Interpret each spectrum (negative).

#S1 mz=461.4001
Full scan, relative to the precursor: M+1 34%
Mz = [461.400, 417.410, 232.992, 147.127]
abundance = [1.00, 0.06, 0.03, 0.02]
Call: Composition C30H53O3-; not identified further. (p = 0.92). Elutes at 1034 s. CE 21.5.
Fragment ions: 461.400 = precursor | 417.410 = C29H53O-

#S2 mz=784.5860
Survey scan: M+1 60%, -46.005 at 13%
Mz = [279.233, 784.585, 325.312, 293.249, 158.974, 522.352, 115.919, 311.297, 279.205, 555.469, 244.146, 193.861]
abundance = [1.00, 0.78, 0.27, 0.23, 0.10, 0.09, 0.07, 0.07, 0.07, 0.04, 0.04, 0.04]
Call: Composition C44H83NO8P-; not identified further. Likely class: Glycerophospholipids. (p = 1.00). Elutes at 1122 s. CE 21.5.
Fragment ions: 784.585 = precursor | 325.312 = C21H41O2- | 293.249 = C19H33O2- | 279.233 = C18H31O2-

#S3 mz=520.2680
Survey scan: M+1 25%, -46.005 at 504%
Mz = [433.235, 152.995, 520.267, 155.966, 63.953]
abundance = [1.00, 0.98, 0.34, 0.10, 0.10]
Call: Composition C24H43NO9P-; not identified further. Likely class: Glycerophospholipids. Another ion of the same compound would help confirm this. (p = 0.93). Elutes at 105 s. CE 21.5.
Fragment ions: 520.267 = precursor | 433.235 = C21H38O7P- | 152.995 = C3H6O5P-

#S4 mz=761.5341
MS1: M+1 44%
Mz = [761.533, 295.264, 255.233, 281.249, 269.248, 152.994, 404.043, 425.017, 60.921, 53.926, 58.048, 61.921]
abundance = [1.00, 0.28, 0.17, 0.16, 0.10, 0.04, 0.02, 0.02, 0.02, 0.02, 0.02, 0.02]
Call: C41H78O10P-; most likely C41H79O10P as [M-H]-. No structure assigned. Likely class: Glycerophospholipids. (p = 0.97). Elutes at 868 s. CE 21.5.
Fragment ions: 761.533 = precursor | 295.264 = C19H35O2- | 281.249 = C18H33O2- | 269.248 = C17H33O2- | 255.233 = C16H31O2-

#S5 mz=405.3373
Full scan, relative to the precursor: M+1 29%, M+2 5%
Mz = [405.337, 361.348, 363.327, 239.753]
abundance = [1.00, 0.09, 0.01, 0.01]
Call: C26H45O3-; most likely C26H46O3 as [M-H]-. No structure assigned. (p = 0.99). Elutes at 740 s. CE 21.5.
Fragment ions: 405.337 = precursor | 363.327 = C24H43O2- | 361.348 = C25H45O-
Structure candidates for C26H46O3 [M-H]-, most likely first: CCCCCCCCCCCCCCCCCCCCCc1cc(O)cc(=O)o1 (in silico), p=0.14 | something else, p=0.86

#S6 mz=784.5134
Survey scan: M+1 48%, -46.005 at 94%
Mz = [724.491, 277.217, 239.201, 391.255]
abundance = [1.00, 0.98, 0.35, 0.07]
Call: Composition C42H75NO10P-; not identified further. Likely class: Glycerophospholipids. (p = 1.00). Elutes at 597 s. CE 21.5.
Fragment ions: 724.491 = C40H71NO8P- | 277.217 = C18H29O2- | 239.201 = C15H27O2-

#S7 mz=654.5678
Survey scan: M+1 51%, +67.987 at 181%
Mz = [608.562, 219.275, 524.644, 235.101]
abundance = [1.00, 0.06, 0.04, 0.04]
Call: Composition C39H76NO6-; not identified further. Likely class: Sphingolipids. (p = 0.99). Elutes at 1009 s. CE 21.5.
Fragment ions: 608.562 = C38H74NO4-

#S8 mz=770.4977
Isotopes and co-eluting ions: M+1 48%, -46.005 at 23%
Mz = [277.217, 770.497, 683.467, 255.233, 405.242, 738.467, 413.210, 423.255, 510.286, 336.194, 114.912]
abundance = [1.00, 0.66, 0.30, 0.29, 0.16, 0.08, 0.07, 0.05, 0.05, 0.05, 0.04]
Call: Composition C41H73NO10P-; not identified further. Likely class: Glycerophospholipids. (p = 1.00). Elutes at 691 s. CE 21.5.
Fragment ions: 770.497 = precursor | 423.255 = C27H35O4- | 413.210 = C21H34O6P- | 405.242 = C20H38O6P- | 336.194 = C15H31NO5P- | 277.217 = C18H29O2- | 255.233 = C16H31O2-

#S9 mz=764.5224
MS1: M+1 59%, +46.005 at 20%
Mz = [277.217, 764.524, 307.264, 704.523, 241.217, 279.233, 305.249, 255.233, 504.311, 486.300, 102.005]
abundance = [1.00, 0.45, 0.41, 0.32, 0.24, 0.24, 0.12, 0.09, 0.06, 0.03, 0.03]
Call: C43H75NO8P-; most likely C43H76NO8P as [M-H]-. No structure assigned. Likely class: Glycerophospholipids. (p = 0.92). Elutes at 764 s. CE 21.5.
Fragment ions: 764.524 = precursor | 307.264 = C20H35O2- | 279.233 = C18H31O2- | 277.217 = C18H29O2- | 255.233 = C16H31O2- | 241.217 = C15H29O2-

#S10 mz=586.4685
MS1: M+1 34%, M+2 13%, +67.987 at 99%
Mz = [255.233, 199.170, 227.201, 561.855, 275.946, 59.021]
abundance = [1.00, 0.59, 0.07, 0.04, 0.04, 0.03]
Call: Best ion formula, uncertain: C33H64NO7-. (p = 0.78). Elutes at 681 s. CE 21.5.
Fragment ions: 255.233 = C16H31O2- | 227.201 = C14H27O2- | 199.170 = C12H23O2-

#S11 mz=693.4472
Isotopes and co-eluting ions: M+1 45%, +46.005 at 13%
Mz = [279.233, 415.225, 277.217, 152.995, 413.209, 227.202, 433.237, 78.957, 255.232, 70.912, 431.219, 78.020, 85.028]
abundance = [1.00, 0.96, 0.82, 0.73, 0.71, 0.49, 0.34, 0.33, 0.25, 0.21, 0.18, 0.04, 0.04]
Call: Composition C39H66O8P-; not identified further. Likely class: Glycerophospholipids. (p = 1.00). Elutes at 684 s. CE 21.5.
Fragment ions: 433.237 = C21H38O7P- | 431.219 = C21H36O7P- | 415.225 = C21H36O6P- | 413.209 = C21H34O6P- | 279.233 = C18H31O2- | 277.217 = C18H29O2- | 227.202 = C14H27O2-

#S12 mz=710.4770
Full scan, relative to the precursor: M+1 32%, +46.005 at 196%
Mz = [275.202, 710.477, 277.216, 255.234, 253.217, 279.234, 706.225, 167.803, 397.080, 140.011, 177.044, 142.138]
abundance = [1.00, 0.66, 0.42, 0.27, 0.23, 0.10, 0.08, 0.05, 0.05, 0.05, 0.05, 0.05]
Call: PE 34:4, C39H70NO8P, [M-H]-; phosphatidylethanolamine by its class-specific fragments. Elutes at 643 s. CE 21.5.
Fragment ions: 710.477 = precursor | 277.216 = C18H29O2- | 275.202 = C18H27O2- | 255.234 = C16H31O2- | 253.217 = C16H29O2- | 140.011 = C2H7NO4P-

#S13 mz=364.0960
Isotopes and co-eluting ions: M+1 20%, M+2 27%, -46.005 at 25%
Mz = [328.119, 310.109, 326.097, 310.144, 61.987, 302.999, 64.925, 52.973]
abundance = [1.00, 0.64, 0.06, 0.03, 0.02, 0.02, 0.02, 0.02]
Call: Composition C18H19ClNO5-; not identified further. (p = 0.95). Elutes at 56 s. CE 21.5.
Fragment ions: 328.119 = C18H18NO5- | 310.109 = C18H16NO4-

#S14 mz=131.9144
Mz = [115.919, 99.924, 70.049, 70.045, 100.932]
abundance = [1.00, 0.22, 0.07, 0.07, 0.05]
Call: Unassigned. Elutes at 175 s. CE 21.5.

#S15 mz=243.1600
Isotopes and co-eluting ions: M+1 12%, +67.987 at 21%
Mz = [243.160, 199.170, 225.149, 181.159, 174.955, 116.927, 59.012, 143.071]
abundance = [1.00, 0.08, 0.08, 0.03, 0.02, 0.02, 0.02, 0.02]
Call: C13H23O4-; most likely C13H24O4 as [M-H]-. No structure assigned. Likely class: Fatty Acyls. (p = 0.97). Elutes at 69 s. CE 21.5.
Fragment ions: 243.160 = precursor | 225.149 = C13H21O3- | 199.170 = C12H23O2- | 181.159 = C12H21O- | 143.071 = C7H11O3-
Structure candidates for C13H24O4 [M-H]-, most likely first: 3,3,7,7-tetramethylnonanedioic acid, CC(C)(CCCC(C)(C)CC(=O)O)CC(=O)O, p=0.09 | Brassylic acid, O=C(O)CCCCCCCCCCCC(=O)O, p=0.04 | 4,4,6,6-tetramethylnonanedioic acid, CC(C)(CCC(=O)O)CC(C)(C)CCC(=O)O, p=0.03 | something else, p=0.84

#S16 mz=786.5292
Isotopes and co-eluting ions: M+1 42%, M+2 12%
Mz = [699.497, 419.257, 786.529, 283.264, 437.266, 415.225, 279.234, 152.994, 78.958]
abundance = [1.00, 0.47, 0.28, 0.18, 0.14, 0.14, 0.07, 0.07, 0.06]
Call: C42H77NO10P-; most likely C42H78NO10P as [M-H]-. No structure assigned. Likely class: Glycerophospholipids. (p = 1.00). Elutes at 846 s. CE 21.5.
Fragment ions: 786.529 = precursor | 699.497 = C39H72O8P- | 437.266 = C21H42O7P- | 419.257 = C21H40O6P- | 415.225 = C21H36O6P- | 283.264 = C18H35O2-

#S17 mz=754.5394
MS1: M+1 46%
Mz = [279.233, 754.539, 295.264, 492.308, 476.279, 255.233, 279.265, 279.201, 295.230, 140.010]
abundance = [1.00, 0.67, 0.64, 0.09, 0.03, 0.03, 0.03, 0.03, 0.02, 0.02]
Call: C42H77NO8P-; most likely C42H78NO8P as [M-H]-. No structure assigned. Likely class: Glycerophospholipids. (p = 0.98). Elutes at 869 s. CE 21.5.
Fragment ions: 754.539 = precursor | 492.308 = C24H47NO7P- | 295.264 = C19H35O2- | 279.233 = C18H31O2-

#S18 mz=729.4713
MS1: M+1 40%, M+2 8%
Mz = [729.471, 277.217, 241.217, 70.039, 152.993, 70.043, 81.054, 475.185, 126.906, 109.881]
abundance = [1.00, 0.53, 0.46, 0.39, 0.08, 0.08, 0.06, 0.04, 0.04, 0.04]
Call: Best ion formula, uncertain: C39H70O10P-. Elutes at 598 s. CE 21.5.
Fragment ions: 729.471 = precursor | 277.217 = C18H29O2- | 241.217 = C15H29O2-

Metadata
Organism: Solanum lycopersicum
Acquired on: Thermo Q Exactive Plus Orbitrap
Study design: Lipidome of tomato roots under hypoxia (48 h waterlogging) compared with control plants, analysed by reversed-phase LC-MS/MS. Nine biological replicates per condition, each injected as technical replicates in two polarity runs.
Strain: Moneymaker
Material: roots
Extract: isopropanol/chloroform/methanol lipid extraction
Treatment: control (no waterlogging)
Method: C30 reversed phase, negative mode
Dataset: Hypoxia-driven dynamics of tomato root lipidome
